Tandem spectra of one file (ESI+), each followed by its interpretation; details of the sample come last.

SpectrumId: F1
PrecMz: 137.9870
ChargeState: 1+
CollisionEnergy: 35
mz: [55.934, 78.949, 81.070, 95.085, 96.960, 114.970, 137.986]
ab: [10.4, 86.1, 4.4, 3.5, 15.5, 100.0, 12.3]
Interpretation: No confident match or formula. Observed at 329 s.

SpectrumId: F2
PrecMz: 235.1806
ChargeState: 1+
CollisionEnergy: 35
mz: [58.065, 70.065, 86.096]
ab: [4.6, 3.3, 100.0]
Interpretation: Likely formula C14H22N2O ([M+H]+, ion C14H23N2O+). Confidence 0.99. Observed at 331 s.
Fragment ions: 58.065 C3H8N+ (loss of C11H15NO) | 86.096 C5H12N+ (loss of C9H11NO)

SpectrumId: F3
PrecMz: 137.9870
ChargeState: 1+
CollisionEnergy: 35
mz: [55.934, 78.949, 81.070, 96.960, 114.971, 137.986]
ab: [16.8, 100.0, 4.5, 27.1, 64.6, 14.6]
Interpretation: Unknown. Observed at 332 s.

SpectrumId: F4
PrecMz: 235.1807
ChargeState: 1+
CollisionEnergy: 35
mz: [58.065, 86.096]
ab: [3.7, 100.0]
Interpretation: Likely formula C14H22N2O ([M+H]+, ion C14H23N2O+). Confidence 0.99. Observed at 335 s.
Fragment ions: 86.096 C5H12N+ (loss of C9H11NO)

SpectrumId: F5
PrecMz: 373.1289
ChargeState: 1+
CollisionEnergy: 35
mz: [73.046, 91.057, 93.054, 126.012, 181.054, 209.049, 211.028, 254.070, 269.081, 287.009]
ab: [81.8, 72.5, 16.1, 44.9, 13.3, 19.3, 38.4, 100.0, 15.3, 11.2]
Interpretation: No annotation. Observed at 335 s.

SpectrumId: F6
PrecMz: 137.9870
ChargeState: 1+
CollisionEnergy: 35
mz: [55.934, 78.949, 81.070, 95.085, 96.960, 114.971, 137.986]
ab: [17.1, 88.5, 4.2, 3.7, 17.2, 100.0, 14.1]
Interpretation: Unassigned. Observed at 335 s.

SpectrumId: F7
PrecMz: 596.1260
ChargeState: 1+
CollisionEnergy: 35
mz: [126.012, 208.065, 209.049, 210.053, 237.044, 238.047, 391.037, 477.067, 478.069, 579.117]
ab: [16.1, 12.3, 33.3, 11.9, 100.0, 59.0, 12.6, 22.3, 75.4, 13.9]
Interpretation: Not annotated. Observed at 338 s.

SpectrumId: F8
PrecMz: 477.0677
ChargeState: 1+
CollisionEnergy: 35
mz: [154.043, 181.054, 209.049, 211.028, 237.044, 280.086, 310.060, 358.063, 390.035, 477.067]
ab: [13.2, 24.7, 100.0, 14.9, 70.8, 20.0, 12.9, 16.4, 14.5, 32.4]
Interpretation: Not annotated. Observed at 338 s.

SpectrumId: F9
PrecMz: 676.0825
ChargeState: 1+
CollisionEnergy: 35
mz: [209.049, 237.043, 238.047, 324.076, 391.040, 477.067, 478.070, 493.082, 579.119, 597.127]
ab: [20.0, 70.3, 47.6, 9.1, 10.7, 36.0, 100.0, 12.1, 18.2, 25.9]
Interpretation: Not annotated. Observed at 339 s.

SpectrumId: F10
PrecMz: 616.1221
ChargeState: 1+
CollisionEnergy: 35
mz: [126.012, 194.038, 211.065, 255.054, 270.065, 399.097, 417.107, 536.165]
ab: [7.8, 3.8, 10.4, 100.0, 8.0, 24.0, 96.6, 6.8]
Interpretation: No confident match or formula. Observed at 340 s.

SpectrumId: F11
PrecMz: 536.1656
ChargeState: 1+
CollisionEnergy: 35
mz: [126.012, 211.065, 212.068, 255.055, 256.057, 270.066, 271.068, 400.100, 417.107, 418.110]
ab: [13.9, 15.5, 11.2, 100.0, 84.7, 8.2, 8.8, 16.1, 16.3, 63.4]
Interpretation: No annotation. Observed at 340 s.

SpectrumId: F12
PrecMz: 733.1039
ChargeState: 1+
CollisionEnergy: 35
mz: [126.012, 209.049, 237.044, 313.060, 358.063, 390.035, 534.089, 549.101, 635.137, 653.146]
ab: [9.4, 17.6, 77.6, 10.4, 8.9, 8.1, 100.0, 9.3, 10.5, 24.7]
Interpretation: No confident match or formula. Observed at 341 s.

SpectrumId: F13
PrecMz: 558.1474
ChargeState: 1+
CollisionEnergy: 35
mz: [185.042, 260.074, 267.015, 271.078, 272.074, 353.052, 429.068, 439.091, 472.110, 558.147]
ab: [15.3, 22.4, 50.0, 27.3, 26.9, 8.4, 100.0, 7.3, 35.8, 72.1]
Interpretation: Unknown. Observed at 342 s.

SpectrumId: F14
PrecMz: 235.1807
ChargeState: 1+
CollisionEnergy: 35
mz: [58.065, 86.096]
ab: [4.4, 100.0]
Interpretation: Likely formula C14H22N2O ([M+H]+, ion C14H23N2O+). Confidence 0.99. Observed at 342 s.
Fragment ions: 58.065 C3H8N+ (loss of C11H15NO) | 86.096 C5H12N+ (loss of C9H11NO)

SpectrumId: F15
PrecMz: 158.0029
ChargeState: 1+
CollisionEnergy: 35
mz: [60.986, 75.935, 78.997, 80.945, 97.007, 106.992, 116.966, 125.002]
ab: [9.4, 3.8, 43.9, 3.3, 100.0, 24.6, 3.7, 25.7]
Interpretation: Unassigned. Observed at 342 s.

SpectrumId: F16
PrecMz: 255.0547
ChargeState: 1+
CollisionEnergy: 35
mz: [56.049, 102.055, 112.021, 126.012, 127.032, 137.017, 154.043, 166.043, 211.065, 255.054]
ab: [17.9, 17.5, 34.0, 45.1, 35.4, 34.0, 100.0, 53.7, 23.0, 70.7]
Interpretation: Likely formula C9H10N4O3S ([M+H]+, ion C9H11N4O3S+). Confidence 0.97. Observed at 343 s.
Fragment ions: 56.049 C3H6N+ (loss of C6H5N3O3S) | 102.055 C4H8NO2+ (loss of C5H3N3OS) | 112.021 C5H6NS+ (loss of C4H5N3O3) | 126.012 C4H4N3S+ (loss of C5H7NO3) | 127.032 C5H7N2S+ (loss of C4H4N2O3) | 137.017 C6H5N2S+ (loss of C3H6N2O3) | 154.043 C6H8N3S+ (loss of C3H3NO3) | 166.043 C7H8N3S+ (loss of C2H3NO3) | 211.065 C8H11N4OS+ (loss of CO2) | 255.054 C9H11N4O3S+ precursor

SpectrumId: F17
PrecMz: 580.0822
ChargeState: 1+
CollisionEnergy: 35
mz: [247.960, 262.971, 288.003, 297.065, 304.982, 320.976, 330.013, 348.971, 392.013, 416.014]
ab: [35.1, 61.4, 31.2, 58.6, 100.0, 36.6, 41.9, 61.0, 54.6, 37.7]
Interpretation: No confident match or formula. Observed at 344 s.

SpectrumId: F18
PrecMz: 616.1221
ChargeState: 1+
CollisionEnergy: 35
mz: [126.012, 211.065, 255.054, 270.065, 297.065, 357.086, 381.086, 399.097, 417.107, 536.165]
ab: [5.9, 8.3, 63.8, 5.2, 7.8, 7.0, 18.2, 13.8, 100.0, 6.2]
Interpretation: No annotation. Observed at 344 s.

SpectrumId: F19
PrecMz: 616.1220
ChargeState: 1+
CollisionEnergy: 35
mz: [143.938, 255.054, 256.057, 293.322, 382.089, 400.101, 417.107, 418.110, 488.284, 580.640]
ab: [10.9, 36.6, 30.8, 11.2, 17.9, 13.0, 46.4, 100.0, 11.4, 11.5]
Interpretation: No annotation. Observed at 345 s.

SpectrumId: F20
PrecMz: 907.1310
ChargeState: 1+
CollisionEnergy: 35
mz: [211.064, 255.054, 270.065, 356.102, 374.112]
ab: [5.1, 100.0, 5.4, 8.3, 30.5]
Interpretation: No annotation. Observed at 346 s.

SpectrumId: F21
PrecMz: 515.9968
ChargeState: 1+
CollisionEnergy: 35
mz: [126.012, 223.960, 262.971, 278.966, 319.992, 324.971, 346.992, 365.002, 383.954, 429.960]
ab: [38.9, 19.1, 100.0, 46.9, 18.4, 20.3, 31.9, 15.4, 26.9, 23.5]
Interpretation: Unassigned. Observed at 349 s.

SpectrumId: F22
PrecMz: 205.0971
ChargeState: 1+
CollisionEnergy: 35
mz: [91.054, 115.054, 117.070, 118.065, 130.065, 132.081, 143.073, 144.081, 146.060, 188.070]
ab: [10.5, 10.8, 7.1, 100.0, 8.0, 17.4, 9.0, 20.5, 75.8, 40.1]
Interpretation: C11H12N2O2, seen as [M+H]+. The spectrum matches Tryptophan, NC(Cc1c[nH]c2ccccc12)C(=O)O (MSI level 2). Class: Indoles and derivatives. Observed at 349 s.
Fragment ions: 91.054 C7H7+ (loss of C4H6N2O2) | 115.054 C9H7+ (loss of C2H6N2O2) | 117.070 C9H9+ (loss of C2H4N2O2) | 118.065 C8H8N+ (piece *c1c[nH]c2ccccc12) | 130.065 C9H8N+ indolylmethyl (quinolinium) | 132.081 C9H10N+ (piece *Cc1c[nH]c2ccccc12) | 144.081 C10H10N+ (loss of CH3NO2) | 146.060 C9H8NO+ (loss of C2H5NO) | 188.070 C11H10NO2+ (loss of NH3)

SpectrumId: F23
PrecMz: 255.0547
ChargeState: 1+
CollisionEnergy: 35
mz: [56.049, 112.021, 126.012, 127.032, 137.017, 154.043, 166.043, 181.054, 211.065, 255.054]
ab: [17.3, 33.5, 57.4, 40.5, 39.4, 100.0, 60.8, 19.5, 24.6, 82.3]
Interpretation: Likely formula C9H10N4O3S ([M+H]+, ion C9H11N4O3S+). Confidence 0.97. Observed at 350 s.
Fragment ions: 56.049 C3H6N+ (loss of C6H5N3O3S) | 112.021 C5H6NS+ (loss of C4H5N3O3) | 126.012 C4H4N3S+ (loss of C5H7NO3) | 127.032 C5H7N2S+ (loss of C4H4N2O3) | 137.017 C6H5N2S+ (loss of C3H6N2O3) | 154.043 C6H8N3S+ (loss of C3H3NO3) | 166.043 C7H8N3S+ (loss of C2H3NO3) | 181.054 C7H9N4S+ (loss of C2H2O3) | 211.065 C8H11N4OS+ (loss of CO2) | 255.054 C9H11N4O3S+ precursor

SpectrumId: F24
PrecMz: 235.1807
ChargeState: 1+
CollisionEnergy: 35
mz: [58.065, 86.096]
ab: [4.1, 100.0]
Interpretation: Likely formula C14H22N2O ([M+H]+, ion C14H23N2O+). Confidence 0.99. Observed at 350 s.
Fragment ions: 58.065 C3H8N+ (loss of C11H15NO) | 86.096 C5H12N+ (loss of C9H11NO)

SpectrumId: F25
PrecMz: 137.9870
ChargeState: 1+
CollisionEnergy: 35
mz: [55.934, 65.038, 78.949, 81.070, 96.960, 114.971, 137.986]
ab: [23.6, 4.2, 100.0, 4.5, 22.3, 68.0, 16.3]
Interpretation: No confident match or formula. Observed at 353 s.

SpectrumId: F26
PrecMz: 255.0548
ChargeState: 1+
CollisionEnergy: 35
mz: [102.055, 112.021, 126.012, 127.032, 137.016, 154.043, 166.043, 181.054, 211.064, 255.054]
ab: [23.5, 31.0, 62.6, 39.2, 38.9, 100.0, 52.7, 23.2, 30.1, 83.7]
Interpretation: Likely formula C9H10N4O3S ([M+H]+, ion C9H11N4O3S+). Confidence 0.96. Observed at 354 s.
Fragment ions: 102.055 C4H8NO2+ (loss of C5H3N3OS) | 112.021 C5H6NS+ (loss of C4H5N3O3) | 126.012 C4H4N3S+ (loss of C5H7NO3) | 127.032 C5H7N2S+ (loss of C4H4N2O3) | 137.016 C6H5N2S+ (loss of C3H6N2O3) | 154.043 C6H8N3S+ (loss of C3H3NO3) | 166.043 C7H8N3S+ (loss of C2H3NO3) | 181.054 C7H9N4S+ (loss of C2H2O3) | 211.064 C8H11N4OS+ (loss of CO2) | 255.054 C9H11N4O3S+ precursor

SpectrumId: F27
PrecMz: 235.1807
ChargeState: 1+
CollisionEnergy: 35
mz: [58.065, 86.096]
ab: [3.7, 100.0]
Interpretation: Likely formula C14H22N2O ([M+H]+, ion C14H23N2O+). Confidence 0.99. Observed at 354 s.
Fragment ions: 86.096 C5H12N+ (loss of C9H11NO)

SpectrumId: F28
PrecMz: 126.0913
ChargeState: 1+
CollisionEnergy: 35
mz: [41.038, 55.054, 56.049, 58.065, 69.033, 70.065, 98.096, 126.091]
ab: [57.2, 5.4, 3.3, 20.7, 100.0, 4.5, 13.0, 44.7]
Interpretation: The ion is C7H12NO+. May be an in-source fragment. Confidence 1.00. Observed at 356 s.
Fragment ions: 41.038 C3H5+ (loss of C4H7NO) | 55.054 C4H7+ (loss of C3H5NO) | 58.065 C3H8N+ (loss of C4H4O) | 69.033 C4H5O+ (loss of C3H7N) | 70.065 C4H8N+ (loss of C3H4O) | 98.096 C6H12N+ (loss of CO) | 126.091 C7H12NO+ precursor

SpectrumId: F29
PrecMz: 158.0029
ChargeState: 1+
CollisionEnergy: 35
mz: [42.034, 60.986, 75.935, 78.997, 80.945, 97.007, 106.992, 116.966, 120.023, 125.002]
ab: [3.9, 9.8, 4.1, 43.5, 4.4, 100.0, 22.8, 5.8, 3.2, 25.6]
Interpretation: Unassigned. Observed at 356 s.

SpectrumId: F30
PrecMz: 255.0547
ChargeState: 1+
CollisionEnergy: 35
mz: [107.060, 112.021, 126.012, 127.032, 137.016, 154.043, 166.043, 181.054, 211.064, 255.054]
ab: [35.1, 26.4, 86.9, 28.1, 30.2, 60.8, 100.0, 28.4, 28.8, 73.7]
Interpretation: Likely formula C9H10N4O3S ([M+H]+, ion C9H11N4O3S+). Confidence 0.96. Observed at 357 s.
Fragment ions: 107.060 C6H7N2+ (loss of C3H4N2O3S) | 112.021 C5H6NS+ (loss of C4H5N3O3) | 126.012 C4H4N3S+ (loss of C5H7NO3) | 127.032 C5H7N2S+ (loss of C4H4N2O3) | 137.016 C6H5N2S+ (loss of C3H6N2O3) | 154.043 C6H8N3S+ (loss of C3H3NO3) | 166.043 C7H8N3S+ (loss of C2H3NO3) | 181.054 C7H9N4S+ (loss of C2H2O3) | 211.064 C8H11N4OS+ (loss of CO2) | 255.054 C9H11N4O3S+ precursor

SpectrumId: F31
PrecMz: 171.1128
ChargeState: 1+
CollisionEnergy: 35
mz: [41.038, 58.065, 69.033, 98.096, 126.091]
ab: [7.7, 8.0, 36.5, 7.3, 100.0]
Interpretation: [M+H]+, C8H14N2O2, CCC(C(N)=O)N1CCCC1=O, Levetiracetam [level 2]. Belongs to Organic acids and derivatives > Carboxylic acids and derivatives. Observed at 357 s.
Fragment ions: 41.038 C3H5+ (loss of C5H10N2O2) | 58.065 C3H8N+ (loss of C5H7NO2) | 69.033 C4H5O+ (loss of C4H10N2O) | 98.096 C6H12N+ (loss of C2H3NO2) | 126.091 C7H12NO+ (loss of CH3NO)

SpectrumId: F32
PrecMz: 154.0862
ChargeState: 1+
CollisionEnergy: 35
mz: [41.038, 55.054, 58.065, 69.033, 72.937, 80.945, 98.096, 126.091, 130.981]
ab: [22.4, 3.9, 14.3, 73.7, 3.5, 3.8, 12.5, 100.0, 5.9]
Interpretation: The ion is C8H12NO2+. Likely class: Carboxylic acids and derivatives. Confidence 1.00. Observed at 357 s.
Fragment ions: 41.038 C3H5+ (loss of C5H7NO2) | 58.065 C3H8N+ (loss of C5H4O2) | 69.033 C4H5O+ (loss of C4H7NO) | 98.096 C6H12N+ (loss of C2O2) | 126.091 C7H12NO+ (loss of CO)

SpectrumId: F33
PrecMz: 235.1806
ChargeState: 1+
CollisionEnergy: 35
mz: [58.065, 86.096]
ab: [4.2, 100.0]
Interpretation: Likely formula C14H22N2O ([M+H]+, ion C14H23N2O+). Confidence 0.99. Observed at 357 s.
Fragment ions: 58.065 C3H8N+ (loss of C11H15NO) | 86.096 C5H12N+ (loss of C9H11NO)

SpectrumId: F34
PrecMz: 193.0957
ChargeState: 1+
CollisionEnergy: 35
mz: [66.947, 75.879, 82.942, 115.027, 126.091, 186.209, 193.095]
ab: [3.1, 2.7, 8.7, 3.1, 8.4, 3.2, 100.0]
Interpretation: Unknown. Observed at 359 s.

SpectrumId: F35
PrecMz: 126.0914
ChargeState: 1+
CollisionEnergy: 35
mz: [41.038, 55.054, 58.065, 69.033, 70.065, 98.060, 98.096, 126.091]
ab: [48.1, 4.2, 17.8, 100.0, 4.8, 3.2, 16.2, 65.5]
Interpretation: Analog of N-Vinyl-2-pyrrolidone (C=CN1CCCC1=O); mass difference +14.0157, +CH2. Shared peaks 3, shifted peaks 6. So [M+H]+ of C7H11NO. Probably one more CH2 (methylated form or homolog); the site is not known. Observed at 362 s.
Fragment ions: 41.038 C3H5+ (loss of C4H7NO) | 55.054 C4H7+ (loss of C3H5NO) | 58.065 C3H8N+ (loss of C4H4O) | 69.033 C4H5O+ (loss of C3H7N) | 70.065 C4H8N+ (loss of C3H4O) | 98.096 C6H12N+ (loss of CO) | 126.091 C7H12NO+ precursor

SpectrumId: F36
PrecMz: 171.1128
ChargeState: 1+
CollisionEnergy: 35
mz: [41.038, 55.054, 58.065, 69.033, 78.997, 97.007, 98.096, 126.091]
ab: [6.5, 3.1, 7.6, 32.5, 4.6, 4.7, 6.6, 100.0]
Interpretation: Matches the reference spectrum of Levetiracetam. Formula C8H14N2O2, ion [M+H]+, structure CCC(C(N)=O)N1CCCC1=O. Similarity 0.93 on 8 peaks. Observed at 362 s.
Fragment ions: 41.038 C3H5+ (loss of C5H10N2O2) | 55.054 C4H7+ (loss of C4H8N2O2) | 58.065 C3H8N+ (loss of C5H7NO2) | 69.033 C4H5O+ (loss of C4H10N2O) | 98.096 C6H12N+ (loss of C2H3NO2) | 126.091 C7H12NO+ (loss of CH3NO)

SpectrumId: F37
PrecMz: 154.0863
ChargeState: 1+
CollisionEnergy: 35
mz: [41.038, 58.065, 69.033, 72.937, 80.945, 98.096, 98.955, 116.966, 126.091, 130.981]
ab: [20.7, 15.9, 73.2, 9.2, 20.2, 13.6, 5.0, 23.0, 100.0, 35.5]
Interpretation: The ion is C8H12NO2+. Likely class: Carboxylic acids and derivatives. Confidence 1.00. Observed at 363 s.
Fragment ions: 41.038 C3H5+ (loss of C5H7NO2) | 58.065 C3H8N+ (loss of C5H4O2) | 69.033 C4H5O+ (loss of C4H7NO) | 98.096 C6H12N+ (loss of C2O2) | 126.091 C7H12NO+ (loss of CO)

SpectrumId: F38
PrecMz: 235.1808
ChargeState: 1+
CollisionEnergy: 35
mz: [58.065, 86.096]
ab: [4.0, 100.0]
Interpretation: Likely formula C14H22N2O ([M+H]+, ion C14H23N2O+). Confidence 0.99. Observed at 363 s.
Fragment ions: 86.096 C5H12N+ (loss of C9H11NO)

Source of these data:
Organism or sample type: Homo sapiens
Instrument: Thermo Orbitrap Fusion Lumos Tribrid
Sample: clinical group: leukemia, long-term responder to CD19 CAR T therapy; treatment: CD19 CAR T cell therapy; method: reversed-phase positive; time: day 28 after CAR T infusion; material: bone marrow serum; outcome: Long-term responders
Study: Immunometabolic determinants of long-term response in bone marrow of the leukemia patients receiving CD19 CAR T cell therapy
